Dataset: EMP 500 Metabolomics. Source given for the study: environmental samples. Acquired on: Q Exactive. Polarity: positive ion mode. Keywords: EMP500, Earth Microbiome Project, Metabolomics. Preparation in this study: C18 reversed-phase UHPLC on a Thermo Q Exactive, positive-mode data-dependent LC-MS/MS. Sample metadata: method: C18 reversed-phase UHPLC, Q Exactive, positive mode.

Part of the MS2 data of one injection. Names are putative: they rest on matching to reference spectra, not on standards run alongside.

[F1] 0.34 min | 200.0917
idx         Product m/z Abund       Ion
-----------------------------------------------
1           70.065      0.846       C4H8N+
2           84.044      0.206       C4H6NO+
3           84.081      0.060       C5H10N+
4           85.028      0.084       C4H5O2+
5           86.096      0.056       C5H12N+
6           90.055      0.048       C3H8NO2+
7           116.071     1.000       C5H10NO2+
8           128.071     0.197       C6H10NO2+
9           130.050     0.030       C5H8NO3+
10          138.091     0.059
11          154.086     0.126       C8H12NO2+
12          156.065     0.034
13          184.060     0.045       C8H10NO4+
14          200.091     0.163       C9H14NO4+ (precursor)
ID: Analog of H-thr-pro-oh (CC(O)C(N)C(=O)N1CCCC1C(=O)O); mass difference -17.0265, -H3N. That gives C9H14NO4+. The link is tentative.

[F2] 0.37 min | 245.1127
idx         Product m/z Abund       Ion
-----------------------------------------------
1           70.065      0.210       C4H8N+
2           72.081      0.030
3           84.044      0.262       C4H6NO+
4           86.060      0.100       C4H8NO+
5           86.096      0.606       C5H12N+
6           102.055     0.040
7           113.035     0.033
8           116.071     0.639       C5H10NO2+
9           129.102     0.049       C6H13N2O+
10          130.086     0.039
11          132.065     1.000       C5H10NO3+
12          181.097     0.100       C9H13N2O2+
13          209.092     0.085       C10H13N2O3+
14          227.103     0.463       C10H15N2O4+
ID: C10H17N2O5+; most likely C10H16N2O5 as [M+H]+. No structure assigned. Confidence 0.97.

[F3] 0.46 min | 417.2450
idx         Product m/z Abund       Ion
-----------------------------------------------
1           70.065      0.354       C4H8N+
2           72.081      0.127       C4H10N+
3           84.044      0.155       C4H6NO+
4           86.096      0.382       C5H12N+
5           115.086     0.110       C5H11N2O+
6           118.086     0.133       C5H12NO2+
7           129.102     0.132       C6H13N2O+
8           175.119     0.328       C6H15N4O2+
9           251.113     0.126
10          269.124     0.204       C11H17N4O4+
11          286.150     0.163       C11H20N5O4+
12          288.202     0.193       C12H26N5O3+
13          304.161     0.963       C11H22N5O5+
14          417.245     1.000       C17H33N6O6+ (precursor)
ID: C17H33N6O6+; most likely C17H32N6O6 as [M+H]+. No structure assigned. Confidence 0.96.

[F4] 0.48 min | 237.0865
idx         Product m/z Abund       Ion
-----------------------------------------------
1           86.096      0.113
2           94.065      0.480       C6H8N+
3           99.008      0.106       C4H3O3+
4           118.065     0.194       C8H8N+
5           118.086     0.097
6           120.044     0.121       C7H6NO+
7           136.076     0.981       C8H10NO+
8           146.060     1.000       C9H8NO+
9           150.055     0.314       C8H8NO2+
10          164.071     0.174       C9H10NO2+
11          174.055     0.745       C10H8NO2+
12          192.065     0.724       C10H10NO3+
13          202.050     0.281       C11H8NO3+
14          220.060     0.206       C11H10NO4+
ID: Neutral formula C11H12N2O4 ([M+H]+); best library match Formylkynurenine, SMILES NC(CC(=O)c1ccccc1NC=O)C(=O)O.

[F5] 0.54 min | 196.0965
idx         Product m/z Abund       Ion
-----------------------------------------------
1           91.054      0.060       C7H7+ benzyl/tropylium
2           119.049     0.178       C8H7O+
3           136.076     1.000       C8H10NO+ tyrosine immonium
4           137.060     0.481       C8H9O2+
5           147.044     0.125       C9H7O2+
6           179.070     0.243       C10H11O3+
7           196.097     0.040       C10H14NO3+ (precursor)
ID: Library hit: Tyrosine methyl ester; C10H13NO3; [M+H]+; COC(=O)C(N)Cc1ccc(O)cc1.

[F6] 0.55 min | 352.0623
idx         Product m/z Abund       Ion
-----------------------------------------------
1           84.044      0.280       C4H6NO+
2           86.096      0.068       C5H12N+
3           120.081     0.125       C8H10N+
4           122.027     1.000       C3H8NO2S+
5           130.050     0.238       C5H8NO3+
6           147.076     0.071       C5H11N2O3+
7           177.102     0.054       C10H13N2O+
8           177.999     0.224       C5H8NO2S2+
9           195.026     0.408       C5H11N2O2S2+
10          199.071     0.072       C8H11N2O4+
11          223.021     0.425       C6H11N2O3S2+
12          231.043     0.461       C8H11N2O4S+
13          289.030     0.058       C10H13N2O4S2+
14          352.063     0.112       C11H18N3O6S2+ (precursor)
ID: Composition C11H18N3O6S2+; not identified further. Confidence 0.99.
Ranked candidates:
- NC(CCC(=O)NC(CSSCC(N)C(=O)O)C(=O)O)C(=O)O as [M+H-H2O]+, p=19%
- NC(CCC(=O)NC1CSSCC(C(=O)O)NC1=O)C(=O)O as [M+H]+, p=8%
- not listed, p=73%

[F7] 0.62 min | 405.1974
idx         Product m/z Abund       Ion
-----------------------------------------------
1           70.065      0.042       C4H8N+
2           72.081      0.135       C4H10N+
3           84.044      0.036
4           84.081      0.038
5           86.096      1.000       C5H12N+
6           102.055     0.037
7           129.102     0.039
8           144.066     0.037
9           180.088     0.056
10          189.087     0.082       C7H13N2O4+
11          189.123     0.109       C8H17N2O3+
12          199.071     0.036
13          201.123     0.039
14          217.082     0.078       C8H13N2O5+
ID: C16H29N4O8+; most likely C16H28N4O8 as [M+H]+. No structure assigned. Class: Polypeptides. Confidence 0.97.

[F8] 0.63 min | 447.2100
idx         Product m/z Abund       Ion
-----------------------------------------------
1           72.081      0.448       C4H10N+
2           84.044      0.107       C4H6NO+
3           86.096      1.000       C5H12N+
4           102.055     0.146       C4H8NO2+
5           141.066     0.075       C6H9N2O2+
6           147.076     0.083       C5H11N2O3+
7           148.060     0.113       C5H10NO4+
8           159.077     0.098       C6H11N2O3+
9           187.071     0.168       C7H11N2O4+
10          187.107     0.154       C8H15N2O3+
11          201.123     0.083       C9H17N2O3+
12          215.103     0.092       C9H15N2O4+
13          233.113     0.078       C9H17N2O5+
14          261.144     0.148       C11H21N2O5+
ID: C18H31N4O9+; most likely C18H30N4O9 as [M+H]+. No structure assigned. Confidence 0.91.

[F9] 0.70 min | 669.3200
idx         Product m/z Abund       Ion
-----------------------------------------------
1           72.081      0.115       C4H10N+
2           84.045      0.055       C4H6NO+
3           86.096      0.098       C5H12N+
4           102.055     0.270       C4H8NO2+
5           110.071     0.401       C5H8N3+
6           130.050     0.054       C5H8NO3+
7           145.061     0.064       C5H9N2O3+
8           156.077     1.000       C6H10N3O2+
9           173.056     0.206       C6H9N2O4+
10          187.071     0.059       C7H11N2O4+
11          269.160     0.182
12          302.097     0.376
13          401.167     0.129
14          669.319     0.103       C28H45N8O11+ (precursor)
ID: C28H45N8O11+; most likely C28H44N8O11 as [M+H]+. No structure assigned. Confidence 0.99.

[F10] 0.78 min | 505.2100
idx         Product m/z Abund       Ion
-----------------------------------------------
1           70.065      0.130       C4H8N+
2           72.081      0.158       C4H10N+
3           84.044      0.109       C4H6NO+
4           86.096      1.000       C5H12N+
5           102.055     0.154       C4H8NO2+
6           116.071     0.322       C5H10NO2+
7           148.060     0.204       C5H10NO4+
8           181.061     0.130       C8H9N2O3+
9           188.070     0.097       C11H10NO2+
10          199.071     0.107       C8H11N2O4+
11          217.082     0.427       C8H13N2O5+
12          229.154     0.116       C11H21N2O3+
13          245.077     0.636       C9H13N2O6+
14          261.144     0.314       C11H21N2O5+
ID: C20H33N4O11+; most likely C20H32N4O11 as [M+H]+. No structure assigned. Class: Polypeptides. Confidence 0.96.
Ranked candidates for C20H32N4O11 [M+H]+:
- CC(C)CC(NC(=O)C(CCC(=O)O)NC(=O)C(N)CC(=O)O)C(=O)NC(CCC(=O)O)C(=O)O (in silico), p=16%
- CCC(C)C(NC(=O)C(CCC(=O)O)NC(=O)C(N)CC(=O)O)C(=O)NC(CCC(=O)O)C(=O)O (in silico), p=3%
- not listed, p=81%

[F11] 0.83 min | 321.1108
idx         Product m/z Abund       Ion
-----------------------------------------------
1           56.050      0.150       C3H6N+
2           61.011      0.130       C2H5S+
3           70.065      0.069       C4H8N+
4           72.081      0.030
5           84.044      0.253       C4H6NO+
6           86.096      0.036
7           98.060      0.249       C5H8NO+
8           102.055     0.241       C4H8NO2+
9           104.053     0.593       C4H10NS+
10          130.050     0.415       C5H8NO3+
11          146.063     0.449       C6H12NOS+
12          148.060     1.000       C5H10NO4+
13          174.058     0.148       C7H12NO2S+
14          303.134     0.040
ID: C12H21N2O6S+; most likely C12H20N2O6S as [M+H]+. No structure assigned. Confidence 0.99.
Ranked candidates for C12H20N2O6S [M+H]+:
- CSCCC(NC(C)=O)C(=O)NC(CCC(=O)O)C(=O)O (in silico), p=23%
- not listed, p=77%

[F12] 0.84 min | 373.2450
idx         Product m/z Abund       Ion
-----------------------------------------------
1           70.065      0.093       C4H8N+
2           72.081      0.142       C4H10N+
3           84.044      0.050       C4H6NO+
4           84.081      0.287       C5H10N+
5           86.096      1.000       C5H12N+
6           116.071     0.075       C5H10NO2+
7           129.102     0.350       C6H13N2O+
8           130.050     0.052       C5H8NO3+
9           130.086     0.278       C6H12NO2+
10          147.076     0.066       C5H11N2O3+
11          147.113     0.426       C6H15N2O2+
12          188.070     0.038
13          260.196     0.132       C12H26N3O3+
14          373.245     0.493       C17H33N4O5+ (precursor)
ID: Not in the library, but it fragments like leucylvalyllysine (CC(C)CC(N)C(=O)NC(C(=O)NC(CCCCN)C(=O)O)C(C)C) offset by +13.9793 = +O -H2. So [M+H]+ of C17H32N4O5. The scaffold is a hypothesis.

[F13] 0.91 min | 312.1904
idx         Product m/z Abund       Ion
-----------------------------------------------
1           70.065      1.000       C4H8N+ pyrrolinium (proline/pyrrolidine immonium)
2           72.081      0.210       C4H10N+ valine immonium
3           89.060      0.032
4           98.060      0.050
5           110.071     0.182
6           116.071     0.249       C5H10NO2+
7           126.055     0.036
8           156.077     0.113
9           169.133     0.499       C9H17N2O+
10          197.128     0.434       C10H17N2O2+
11          213.123     0.925       C10H17N2O3+
12          214.127     0.056
13          266.186     0.175
14          312.191     0.504       C15H26N3O4+ (precursor)
ID: Putatively Val-pro-pro (C15H25N3O4, [M+H]+): CC(C)C(N)C(=O)N1CCCC1C(=O)N1CCCC1C(=O)O

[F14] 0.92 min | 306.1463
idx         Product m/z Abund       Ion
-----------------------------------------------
1           70.065      0.097       C4H8N+
2           72.081      0.406       C4H10N+
3           84.044      0.063       C4H6NO+
4           84.081      0.107       C5H10N+
5           86.096      0.109       C5H12N+
6           104.053     0.239       C4H10NS+
7           110.071     0.071       C5H8N3+
8           120.081     0.087       C8H10N+
9           129.102     1.000       C6H13N2O+
10          130.086     0.101       C6H12NO2+
11          133.032     0.132       C5H9O2S+
12          146.063     0.070       C6H12NOS+
13          150.058     0.439       C5H12NO2S+
14          157.097     0.179       C7H13N2O2+
ID: C12H24N3O4S+; most likely C12H23N3O4S as [M+H]+. No structure assigned. Class: Carboxylic acids and derivatives. Confidence 0.97.
Ranked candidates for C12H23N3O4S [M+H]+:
- Val-Gly-Met, CSCCC(NC(=O)CNC(=O)C(N)C(C)C)C(=O)O, p=23%
- Gly-Val-Met, CSCCC(NC(=O)C(NC(=O)CN)C(C)C)C(=O)O, p=10%
- not listed, p=67%

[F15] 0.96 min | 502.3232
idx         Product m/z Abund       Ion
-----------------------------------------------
1           70.065      0.345       C4H8N+
2           72.081      0.181       C4H10N+
3           84.081      0.223       C5H10N+
4           86.096      1.000       C5H12N+
5           116.071     0.413       C5H10NO2+
6           129.102     0.380       C6H13N2O+
7           130.086     0.182       C6H12NO2+
8           147.113     0.369       C6H15N2O2+
9           215.139     0.468       C10H19N2O3+
10          229.155     0.337       C11H21N2O3+
11          243.134     0.200       C11H19N2O4+
12          260.196     0.244       C12H26N3O3+
13          317.102     0.203
14          502.322     0.449       C23H44N5O7+ (precursor)
ID: C23H44N5O7+; most likely C23H43N5O7 as [M+H]+. No structure assigned. Class: Polypeptides. Confidence 0.95.

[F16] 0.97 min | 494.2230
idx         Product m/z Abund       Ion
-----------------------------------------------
1           70.065      0.107       C4H8N+
2           84.044      0.127       C4H6NO+
3           86.096      0.100       C5H12N+
4           102.055     0.174       C4H8NO2+
5           116.070     0.116       C5H10NO2+
6           118.086     0.174       C5H12NO2+
7           120.081     1.000       C8H10N+
8           130.050     0.446       C5H8NO3+
9           147.076     0.948       C5H11N2O3+
10          173.092     0.281       C7H13N2O3+
11          188.070     0.134       C11H10NO2+
12          201.087     0.324       C8H13N2O4+
13          277.118     0.120       C14H17N2O4+
14          294.144     0.657       C14H20N3O4+
ID: C22H32N5O8+; most likely C22H31N5O8 as [M+H]+. No structure assigned. Class: Polypeptides. Confidence 0.95.

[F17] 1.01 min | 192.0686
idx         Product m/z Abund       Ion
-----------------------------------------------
1           56.050      0.299       C3H6N+
2           61.011      0.188       C2H5S+
3           98.060      0.615       C5H8NO+
4           102.055     0.081       C4H8NO2+
5           104.053     1.000       C4H10NS+
6           133.032     0.345       C5H9O2S+
7           144.066     0.883       C6H10NO3+
8           145.069     0.029
9           146.063     0.174       C6H12NOS+
10          150.058     0.506       C5H12NO2S+
ID: Neutral formula C7H13NO3S ([M+H]+); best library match N-acetyl-dl-methionine, SMILES CSCCC(N=C(C)O)C(=O)O. Ambiguous: CCCC(=O)NC(CS)C(=O)O fits too.

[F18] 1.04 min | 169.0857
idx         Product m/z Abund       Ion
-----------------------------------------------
1           79.054      0.117       C6H7+
2           81.034      0.076
3           81.070      0.144       C6H9+
4           95.049      0.257       C6H7O+
5           95.085      0.219       C7H11+
6           99.044      0.091
7           107.086     0.067       C8H11+
8           109.065     1.000       C7H9O+
9           111.044     0.203       C6H7O2+
10          123.080     0.434       C8H11O+
11          127.075     0.174       C7H11O2+
12          137.060     0.141       C8H9O2+
13          151.075     0.944       C9H11O2+
14          169.086     0.520       C9H13O3+ (precursor)
ID: Level 3: related to the [M+H]+ ion of Terrein, CC=CC1=CC(=O)C(O)C1O, with +CH2 (+14.0157 Da). Likely C9H12O3, observed as [M+H]+. The scaffold is a hypothesis.

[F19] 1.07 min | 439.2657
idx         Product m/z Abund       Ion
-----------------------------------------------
1           70.065      0.070       C4H8N+
2           72.081      0.215       C4H10N+
3           86.096      0.054       C5H12N+
4           120.081     0.281       C8H10N+
5           124.087     1.000       C6H10N3+
6           136.076     0.078       C8H10NO+
7           152.082     0.072       C7H10N3O+
8           181.109     0.078       C8H13N4O+
9           193.097     0.094       C10H13N2O2+
10          209.103     0.372       C9H13N4O2+
11          221.092     0.068       C11H13N2O3+
12          304.176     0.086       C15H22N5O2+
13          322.187     0.086       C15H24N5O3+
14          439.267     0.275       C20H35N6O5+ (precursor)
ID: C20H35N6O5+; most likely C20H34N6O5 as [M+H]+. No structure assigned. Confidence 0.94.

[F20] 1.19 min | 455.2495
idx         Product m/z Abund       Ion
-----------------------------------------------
1           70.065      1.000       C4H8N+
2           84.081      0.055       C5H10N+
3           86.096      0.204       C5H12N+
4           98.060      0.074       C5H8NO+
5           110.071     0.070       C5H8N3+
6           120.081     0.064       C8H10N+
7           126.055     0.076       C6H8NO2+
8           140.068     0.070
9           147.076     0.058       C5H11N2O3+
10          183.149     0.379       C10H19N2O+
11          211.144     0.362       C11H19N2O2+
12          245.113     0.379       C10H17N2O5+
13          246.145     0.037
14          342.166     0.335       C15H24N3O6+
ID: C21H35N4O7+; most likely C21H34N4O7 as [M+H]+. No structure assigned. Confidence 0.98.
Ranked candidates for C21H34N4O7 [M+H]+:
- CC(C)CC(N)C(=O)N1CCCC1C(=O)N1CCCC1C(=O)NC(CCC(=O)O)C(=O)O (in silico), p=9%
- CCC(C)C(N)C(=O)N1CCCC1C(=O)N1CCCC1C(=O)NC(CCC(=O)O)C(=O)O (in silico), p=9%
- not listed, p=82%

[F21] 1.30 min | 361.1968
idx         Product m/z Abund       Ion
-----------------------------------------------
1           70.065      0.259       C4H8N+
2           84.044      0.106       C4H6NO+
3           86.096      0.569       C5H12N+
4           116.071     0.242       C5H10NO2+
5           134.081     0.103       C5H12NO3+
6           164.107     0.401       C10H14NO+
7           166.123     0.121       C10H16NO+
8           182.117     0.118       C10H16NO2+
9           200.128     0.970       C10H18NO3+
10          201.122     0.155       C9H17N2O3+
11          218.139     0.185       C10H20NO4+
12          307.164     1.000       C16H23N2O4+
13          325.175     0.570       C16H25N2O5+
14          343.187     0.123       C16H27N2O6+
ID: C16H29N2O7+; most likely C16H28N2O7 as [M+H]+. No structure assigned. Class: Carboxylic acids and derivatives. Confidence 0.76.

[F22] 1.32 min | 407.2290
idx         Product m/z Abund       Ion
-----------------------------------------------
1           70.065      0.120       C4H8N+
2           72.081      0.059       C4H10N+
3           84.045      0.065       C4H6NO+
4           84.081      0.339       C5H10N+
5           86.096      0.125       C5H12N+
6           102.055     0.045       C4H8NO2+
7           110.071     0.042       C5H8N3+
8           120.081     1.000       C8H10N+
9           129.102     0.396       C6H13N2O+
10          130.086     0.271       C6H12NO2+
11          147.113     0.373       C6H15N2O2+
12          276.169     0.041       C15H22N3O2+
13          294.181     0.146       C15H24N3O3+
14          407.229     0.414       C20H31N4O5+ (precursor)
ID: C20H31N4O5+; most likely C20H30N4O5 as [M+H]+. No structure assigned. Confidence 0.97.
Ranked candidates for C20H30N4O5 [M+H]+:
- CC(=O)NC(C)C(=O)NC(Cc1ccccc1)C(=O)NC(CCCCN)C(=O)O (in silico), p=22%
- not listed, p=78%

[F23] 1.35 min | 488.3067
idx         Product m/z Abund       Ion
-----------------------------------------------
1           70.065      0.192       C4H8N+
2           72.081      0.211       C4H10N+
3           84.081      0.209       C5H10N+
4           86.096      1.000       C5H12N+
5           129.102     0.319       C6H13N2O+
6           130.086     0.162       C6H12NO2+
7           133.061     0.103       C4H9N2O3+
8           147.113     0.295       C6H15N2O2+
9           201.123     0.493       C9H17N2O3+
10          215.139     0.163       C10H19N2O3+
11          229.118     0.209       C10H17N2O4+
12          243.133     0.095       C11H19N2O4+
13          260.196     0.190       C12H26N3O3+
14          488.309     0.342       C22H42N5O7+ (precursor)
ID: Composition C22H42N5O7+; not identified further. Class: Polypeptides. Confidence 1.00.

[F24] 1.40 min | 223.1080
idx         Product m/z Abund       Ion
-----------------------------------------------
1           73.029      0.232       C3H5O2+
2           88.039      0.234       C3H6NO2+
3           89.060      0.119
4           94.065      0.432       C6H8N+
5           102.055     0.291       C4H8NO2+
6           113.023     0.528       C5H5O3+
7           118.065     0.288       C8H8N+
8           120.044     0.157       C7H6NO+
9           134.027     0.133
10          136.076     1.000       C8H10NO+
11          146.060     0.488       C9H8NO+
12          164.071     0.155       C9H10NO2+
13          174.055     0.387       C10H8NO2+
14          206.081     0.261       C11H12NO3+
ID: C11H15N2O3+; most likely C11H14N2O3 as [M+H]+. No structure assigned. Confidence 0.95.
Ranked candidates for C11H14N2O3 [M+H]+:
- methyl 2-amino-4-(2-aminophenyl)-4-oxobutanoate, COC(=O)C(N)CC(=O)c1ccccc1N (in silico), p=22%
- not listed, p=78%

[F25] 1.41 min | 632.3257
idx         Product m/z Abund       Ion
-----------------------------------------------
1           72.081      0.123       C4H10N+
2           84.044      0.221       C4H6NO+
3           86.096      0.317       C5H12N+
4           101.071     0.943       C4H9N2O+
5           145.061     0.172       C5H9N2O3+
6           172.072     0.195       C6H10N3O3+
7           173.056     0.397       C6H9N2O4+
8           185.165     0.112       C10H21N2O+
9           186.087     0.136       C7H12N3O3+
10          190.082     0.368       C6H12N3O4+
11          213.160     0.089       C11H21N2O2+
12          283.103     0.201
13          301.113     1.000
14          400.183     0.453
ID: C26H46N7O11+; most likely C26H45N7O11 as [M+H]+. No structure assigned. Confidence 0.98.

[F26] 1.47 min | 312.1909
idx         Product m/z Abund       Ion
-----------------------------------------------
1           70.065      0.154       C4H8N+
2           72.081      0.063       C4H10N+
3           84.081      0.098       C5H10N+
4           86.096      0.110       C5H12N+
5           95.060      0.066       C5H7N2+
6           110.071     0.202       C5H8N3+
7           129.102     0.071       C6H13N2O+
8           136.076     0.067       C8H10NO+
9           156.077     0.121       C6H10N3O2+
10          221.165     0.365       C13H21N2O+
11          248.176     0.154       C14H22N3O+
12          266.186     0.369       C14H24N3O2+
13          294.181     0.108       C15H24N3O3+
14          312.191     1.000       C15H26N3O4+ (precursor)
ID: C15H26N3O4+; most likely C15H25N3O4 as [M+H]+. No structure assigned. Confidence 0.95.
Ranked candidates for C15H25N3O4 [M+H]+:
- CCCCCC1OC(O)CC1n1cnc(CC(N)C(=O)O)c1, p=19%
- not listed, p=81%

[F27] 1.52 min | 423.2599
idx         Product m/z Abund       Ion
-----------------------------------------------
1           70.065      1.000       C4H8N+
2           72.081      0.045       C4H10N+
3           84.081      0.046       C5H10N+
4           86.096      0.364       C5H12N+
5           98.060      0.114       C5H8NO+
6           116.070     0.124       C5H10NO2+
7           126.055     0.132       C6H8NO2+
8           129.102     0.053       C6H13N2O+
9           183.149     0.358       C10H19N2O+
10          195.113     0.062       C10H15N2O2+
11          211.144     0.335       C11H19N2O2+
12          213.123     0.665       C10H17N2O3+
13          310.175     0.320       C15H24N3O4+
14          423.261     0.107       C21H35N4O5+ (precursor)
ID: C21H35N4O5+; most likely C21H34N4O5 as [M+H]+. No structure assigned. Class: Polypeptides. Confidence 0.99.
Ranked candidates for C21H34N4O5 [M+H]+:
- CC(C)CC(N)C(=O)N1CCCC1C(=O)N1CCCC1C(=O)N1CCCC1C(=O)O (in silico), p=12%
- CCC(C)C(N)C(=O)N1CCCC1C(=O)N1CCCC1C(=O)N1CCCC1C(=O)O (in silico), p=9%
- not listed, p=79%

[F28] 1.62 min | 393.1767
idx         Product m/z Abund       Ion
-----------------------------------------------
1           70.065      0.056       C4H8N+
2           72.081      0.025
3           84.081      0.026
4           86.096      0.062       C5H12N+
5           87.055      0.044       C3H7N2O+
6           88.039      0.022
7           110.071     0.024
8           120.081     1.000       C8H10N+
9           121.084     0.040
10          129.102     0.020
11          133.061     0.269       C4H9N2O3+
12          263.102     0.075       C13H15N2O4+
13          280.129     0.104       C13H18N3O4+
ID: C18H25N4O6+; most likely C18H24N4O6 as [M+H]+. No structure assigned. Confidence 1.00.
Ranked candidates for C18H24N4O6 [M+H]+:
- CC(=O)NC(C)C(=O)NC(Cc1ccccc1)C(=O)NC(CC(N)=O)C(=O)O (in silico), p=21%
- not listed, p=79%

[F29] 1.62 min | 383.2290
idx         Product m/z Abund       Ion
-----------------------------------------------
1           70.065      0.756       C4H8N+
2           72.081      0.056       C4H10N+
3           84.044      0.037
4           84.081      0.049       C5H10N+
5           86.096      0.090       C5H12N+
6           110.071     0.136       C5H8N3+
7           120.081     0.037
8           127.087     1.000       C6H11N2O+
9           129.102     0.037
10          155.081     0.621       C7H11N2O2+
11          213.123     0.035
12          229.155     0.144       C11H21N2O3+
13          252.134     0.055       C12H18N3O3+
14          383.232     0.045       C18H31N4O5+ (precursor)
ID: C18H31N4O5+; most likely C18H30N4O5 as [M+H]+. No structure assigned. Class: Polypeptides. Confidence 0.98.
Ranked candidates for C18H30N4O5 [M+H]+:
- CC(C)CC(NC(=O)C1CCCN1C(=O)C1CCCN1C(=O)CN)C(=O)O (in silico), p=10%
- CCC(C)C(NC(=O)C1CCCN1C(=O)C1CCCN1C(=O)CN)C(=O)O (in silico), p=6%
- not listed, p=84%

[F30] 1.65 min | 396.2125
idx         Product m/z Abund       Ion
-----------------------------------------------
1           70.065      0.520       C4H8N+
2           84.081      0.145       C5H10N+
3           86.096      0.374       C5H12N+
4           110.071     0.400       C5H8N3+
5           120.081     0.193       C8H10N+
6           129.102     0.133       C6H13N2O+
7           141.102     0.214       C7H13N2O+
8           156.077     0.158       C6H10N3O2+
9           169.097     0.152       C8H13N2O2+
10          234.112     0.148       C13H16NO3+
11          341.150     0.169
12          350.208     0.398       C18H28N3O4+
13          359.160     0.126
14          396.213     1.000       C19H30N3O6+ (precursor)
ID: C19H30N3O6+; most likely C19H29N3O6 as [M+H]+. No structure assigned. Confidence 0.93.

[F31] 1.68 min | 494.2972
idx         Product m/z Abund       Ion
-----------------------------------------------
1           70.065      1.000       C4H8N+
2           72.081      0.573       C4H10N+
3           86.096      0.636       C5H12N+
4           116.071     0.355       C5H10NO2+
5           120.081     0.436       C8H10N+
6           136.076     0.158       C8H10NO+
7           169.097     0.317       C8H13N2O2+
8           183.149     0.312       C10H19N2O+
9           187.108     0.488       C8H15N2O3+
10          211.144     0.328       C11H19N2O2+
11          215.103     0.296       C9H15N2O4+
12          266.150     0.140       C13H20N3O3+
13          284.160     0.218       C13H22N3O4+
14          381.213     0.531       C18H29N4O5+
ID: C24H40N5O6+; most likely C24H39N5O6 as [M+H]+. No structure assigned. Confidence 0.90.

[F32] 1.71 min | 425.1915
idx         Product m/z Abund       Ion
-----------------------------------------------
1           70.065      0.443       C4H8N+
2           72.081      0.139       C4H10N+
3           86.096      0.358       C5H12N+
4           104.107     0.179       C5H14NO+
5           116.071     0.655       C5H10NO2+
6           120.081     0.362       C8H10N+
7           198.091     0.219       C13H12NO+
8           213.123     0.146       C10H17N2O3+
9           246.112     0.142       C14H16NO3+
10          263.139     0.327       C14H19N2O3+
11          264.122     0.544       C14H18NO4+
12          341.150     0.888       C19H21N2O4+
13          389.171     1.000       C20H25N2O6+
14          407.181     0.218       C20H27N2O7+
ID: C20H29N2O8+; most likely C20H28N2O8 as [M+H]+. No structure assigned. Class: Carboxylic acids and derivatives. Confidence 0.94.
Ranked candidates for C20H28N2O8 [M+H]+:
- O=C(CNC(Cc1ccccc1)C(=O)N1CCCC1C(=O)O)C(O)C(O)C(O)CO (in silico), p=13%
- O=C(O)C1CCCN1C(=O)C(Cc1ccccc1)NCC1(O)OC(CO)C(O)C1O (in silico), p=4%
- not listed, p=83%

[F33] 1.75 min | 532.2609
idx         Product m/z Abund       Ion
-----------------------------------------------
1           70.065      0.205       C4H8N+
2           72.081      0.477       C4H10N+
3           84.044      0.136       C4H6NO+
4           86.096      1.000       C5H12N+
5           102.055     0.437       C4H8NO2+
6           110.071     0.153       C5H8N3+
7           145.061     0.120       C5H9N2O3+
8           156.077     0.151       C6H10N3O2+
9           173.056     0.281       C6H9N2O4+
10          173.092     0.118       C7H13N2O3+
11          201.087     0.261       C8H13N2O4+
12          231.170     0.140       C11H23N2O3+
13          300.155     0.156       C13H22N3O5+
14          302.097     0.447       C11H16N3O7+
ID: C22H38N5O10+; most likely C22H37N5O10 as [M+H]+. No structure assigned. Confidence 0.97.
